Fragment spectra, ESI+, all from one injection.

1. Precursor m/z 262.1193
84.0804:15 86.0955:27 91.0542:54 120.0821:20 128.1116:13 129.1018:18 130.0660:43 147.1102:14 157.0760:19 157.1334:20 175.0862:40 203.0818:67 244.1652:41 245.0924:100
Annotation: Likely formula C13H15N3O3 ([M+H]+, ion C13H16N3O3+). (p = 0.81). Observed at 1.2 min.
Annotated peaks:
  84.0804: C5H10N+
  86.0955: C5H12N+
  91.0542: C7H7+
  120.0821: C8H10N+
  130.0660: C9H8N+
  157.0760: C10H9N2+
  175.0862: C10H11N2O+ (loss of C3H5NO2)
  203.0818: C11H11N2O2+ (loss of C2H5NO)
  245.0924: C13H13N2O3+ (loss of NH3)

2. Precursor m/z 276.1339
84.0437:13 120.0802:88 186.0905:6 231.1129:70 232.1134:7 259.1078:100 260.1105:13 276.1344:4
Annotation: The ion is C14H18N3O3+. Likely class: Carboxylic acids and derivatives. (p = 1.00). Observed at 1.3 min.
Ranked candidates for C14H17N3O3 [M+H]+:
  Cyclo(S-Phe-S-Gln), NC(=O)CCC1NC(=O)C(Cc2ccccc2)NC1=O: 0.30
  none of these: 0.70
Annotated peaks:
  84.0437: C4H6NO+
  120.0802: C8H10N+
  186.0905: C12H12NO+ (loss of C2H6N2O2)
  231.1129: C13H15N2O2+ (loss of CH3NO)
  259.1078: C14H15N2O3+ (loss of NH3)
  276.1344: precursor

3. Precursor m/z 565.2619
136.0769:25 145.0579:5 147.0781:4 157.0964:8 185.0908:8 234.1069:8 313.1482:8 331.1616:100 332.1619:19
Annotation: Likely formula C25H36N6O9 ([M+H]+, ion C25H37N6O9+). Likely class: Polypeptides. (p = 0.98). Observed at 1.2 min.
Ranked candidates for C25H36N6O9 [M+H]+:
  CC(N)C(=O)NC(Cc1ccc(O)cc1)C(=O)N1CCCC1C(=O)NC(CO)C(=O)NCC(=O)NC(C)C(=O)O (in silico): 0.10
  CC(NC(=O)CNC(=O)C(CO)NC(=O)C1CCCN1C(=O)C(C)NC(=O)C(N)Cc1ccc(O)cc1)C(=O)O (in silico): 0.03
  none of these: 0.87
Annotated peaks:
  136.0769: C8H10NO+
  157.0964: C7H13N2O2+
  185.0908: C8H13N2O3+
  234.1069: C8H16N3O5+

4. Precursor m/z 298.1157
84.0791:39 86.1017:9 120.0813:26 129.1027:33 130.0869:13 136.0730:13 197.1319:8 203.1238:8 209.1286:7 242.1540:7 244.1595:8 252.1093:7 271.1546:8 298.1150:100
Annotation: The ion is C14H17N3NaO3+. Likely class: Carboxylic acids and derivatives. Another ion of the same compound would help confirm this. (p = 0.96). Observed at 1.3 min.
Annotated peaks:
  84.0791: C5H10N+
  120.0813: C8H10N+
  129.1027: C6H13N2O+
  130.0869: C6H12NO2+
  252.1093: C13H15N3NaO+ (loss of CH2O2)
  298.1150: precursor

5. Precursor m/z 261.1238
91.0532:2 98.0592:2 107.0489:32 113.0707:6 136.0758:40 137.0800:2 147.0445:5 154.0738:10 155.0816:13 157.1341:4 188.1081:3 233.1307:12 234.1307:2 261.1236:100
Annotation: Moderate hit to cyclo(tyrosyl-prolyl), O=C1NC(Cc2ccc(O)cc2)C(=O)N2CCCC12; C14H16N2O3 as [M+H]+. The formula is firmer than the structure. Belongs to Organic acids and derivatives > Carboxylic acids and derivatives. Observed at 1.4 min.
Annotated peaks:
  91.0532: C7H7+
  98.0592: C5H8NO+
  107.0489: C7H7O+
  113.0707: C5H9N2O+
  136.0758: C8H10NO+
  147.0445: C9H7O2+
  155.0816: C7H11N2O2+
  188.1081: C12H14NO+ (loss of C2H3NO2)
  261.1236: precursor

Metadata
Organism listed for the study: Escherichia coli
Mass spectrometer: maXis 4G
Medium: tryptic soy broth
Material: culture supernatant
Extract: solid-phase extraction, methanol eluate
Dataset: AMG Bloom Attack
Repository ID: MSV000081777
